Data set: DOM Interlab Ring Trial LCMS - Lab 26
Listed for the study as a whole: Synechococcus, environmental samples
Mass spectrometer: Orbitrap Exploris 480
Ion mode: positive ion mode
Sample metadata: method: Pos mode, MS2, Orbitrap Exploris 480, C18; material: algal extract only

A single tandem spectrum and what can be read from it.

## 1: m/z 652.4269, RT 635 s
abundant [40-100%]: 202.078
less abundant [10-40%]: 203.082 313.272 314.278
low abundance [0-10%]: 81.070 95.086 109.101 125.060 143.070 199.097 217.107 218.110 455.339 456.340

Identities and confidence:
1 (652.4269): No annotation.
